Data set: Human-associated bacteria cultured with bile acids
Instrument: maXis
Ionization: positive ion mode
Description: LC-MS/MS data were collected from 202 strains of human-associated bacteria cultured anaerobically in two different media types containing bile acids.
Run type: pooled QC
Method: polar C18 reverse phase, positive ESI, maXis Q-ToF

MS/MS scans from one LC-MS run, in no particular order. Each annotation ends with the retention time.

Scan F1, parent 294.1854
91.054 , 60 C7H7+
105.069 , 71 C8H9+ (C12H15NO lost)
117.069 , 85
155.086 , 22 C12H11+ (C8H13NO lost)
191.086 , 76 C15H11+ (C5H13NO lost)
204.096 , 24
205.102 , 50 C16H13+ (C4H11NO lost)
218.109 , 55 C17H14+•
233.132 , 100 C18H17+ (C2H7NO lost)
234.134 , 21
Result: Ion formula C20H24NO+; adduct and structure open. Class: Dibenzocycloheptenes. RT = 3.8 min

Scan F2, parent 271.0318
92.049 , 61 C6H6N+ (*c1ccc(N)cc1)
93.053 , 3
108.044 , 100 C6H6NO+ (C3H5N3OS2 lost)
109.046 , 5
110.059 , 6
116.028 , 10 C3H6N3S+ (C6H5NO2S lost)
120.054 , 3
156.011 , 60 C6H6NO2S+ (*S(=O)(=O)c1ccc(N)cc1)
Result: Putatively sulfamethizole (C9H10N4O2S2, [M+H]+): Cc1nnc(NS(=O)(=O)c2ccc(N)cc2)s1. Belongs to Benzene and substituted derivatives. RT = 2.6 min

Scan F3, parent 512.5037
88.075 , 13 C4H10NO+
228.233 , 6 C14H30NO+
256.263 , 100 C16H34NO+
257.264 , 13
274.275 , 14 C16H36NO2+
275.279 , 6
283.264 , 98 C18H35O2+
284.267 , 23
311.294 , 12 C20H39O2+
512.505 , 49 C32H66NO3+ (precursor)
Result: Ion formula C32H66NO3+; adduct and structure open. RT = 6.7 min

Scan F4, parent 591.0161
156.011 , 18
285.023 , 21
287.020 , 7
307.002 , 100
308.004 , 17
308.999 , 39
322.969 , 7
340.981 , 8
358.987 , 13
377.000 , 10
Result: Ion formula C20H18Cl2N8NaO4S2+; adduct and structure open. Class: Benzene and substituted derivatives. RT = 2.9 min

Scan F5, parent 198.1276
91.054 , 100 C7H7+ (C7H9N lost)
92.055 , 17
98.058 , 6
100.991 , 5
108.045 , 14
115.954 , 5
123.080 , 5
132.061 , 5
151.945 , 5
176.979 , 10
Result: Ion formula C14H16N+; adduct and structure open. RT = 2.7 min

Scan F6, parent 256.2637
81.072 , 6
88.076 , 25 C4H10NO+ (C12H24 lost)
97.062 , 5
102.091 , 30 C5H12NO+ (C11H22 lost)
130.123 , 6 C7H16NO+ (C9H18 lost)
144.132 , 6
158.154 , 15 C9H20NO+ (C7H14 lost)
196.140 , 7
240.121 , 7
256.263 , 100 C16H34NO+ (precursor)
Result: Likely formula C16H33NO ([M+H]+, ion C16H34NO+). RT = 6.9 min.
Chance of each structure for C16H33NO [M+H]+: N-heptylnonanamide, CCCCCCCCC(=O)NCCCCCCC 0.34 | N-dodecylbutanamide, CCCCCCCCCCCCNC(=O)CCC 0.03 | Palmitamide, CCCCCCCCCCCCCCCC(N)=O 0.03 | none of these 0.60

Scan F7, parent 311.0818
92.049 , 35 C6H6N+
108.044 , 38 C6H6NO+
125.059 , 8 C7H9O2+ (C5H6N4O2S lost)
155.070 , 8 C8H11O3+ (C4H4N4OS lost)
156.010 , 32 C4H4N4OS+•
156.077 , 100 C6H10N3O2+ (C6H5NO2S lost)
173.059 , 5
218.020 , 8
245.103 , 21 C12H13N4O2+ (H2O2S lost)
311.084 , 11 C12H15N4O4S+ (precursor)
Result: Tentative: Sulfadimethoxine (C12H14N4O4S, [M+H]+), COc1cc(NS(=O)(=O)c2ccc(N)cc2)nc(OC)n1, or a close isomer. Ambiguous: Sulfadoxine (COc1ncnc(NS(=O)(=O)c2ccc(N)cc2)c1OC) fits too. Class: Benzene and substituted derivatives. RT = 3.4 min

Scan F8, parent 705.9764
125.992 , 8
365.961 , 9
505.823 , 9 C4H2FKNO20S2+
518.894 , 10
548.770 , 9
590.082 , 8
602.022 , 25 C17H22FKNO17S+ (C2O3S lost)
644.005 , 100 C19H22FKO19S+•
675.340 , 13
686.981 , 12 C19H22KNO20S2+•
Result: Formula only (level 4): C19H22FNO20S2, [M+K]+. RT = 1.8 min

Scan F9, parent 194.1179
79.053 , 8 C6H7+ (C5H9NO2 lost)
95.050 , 14 C6H7O+ (C5H9NO lost)
107.049 , 34 C7H7O+ (C4H9NO lost)
134.972 , 11
135.043 , 100 C8H7O2+ (C3H9N lost)
136.048 , 15
137.970 , 9
154.076 , 12
184.113 , 15
194.120 , 17
Result: Ion formula C11H16NO2+; adduct and structure open. RT = 5.4 min

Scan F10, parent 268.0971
184.112 , 33 C13H14N+ (C3O3 lost)
185.116 , 5
196.112 , 1
212.107 , 39 C14H14NO+ (C2O2 lost)
213.110 , 6
240.104 , 1
268.097 , 100 C16H14NO3+ (precursor)
Result: Ion formula C16H14NO3+; adduct and structure open. Class: Coumarins and derivatives. RT = 5.3 min

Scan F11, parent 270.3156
107.086 , 7
119.089 , 9
121.102 , 7
155.969 , 7
168.095 , 8
170.967 , 6
178.047 , 6
184.126 , 10
186.222 , 81 C12H28N+ (C6H12 lost)
270.315 , 100 C18H40N+ (precursor)
Result: Ion formula C18H40N+; adduct and structure open. Class: Organonitrogen compounds. RT = 5.2 min
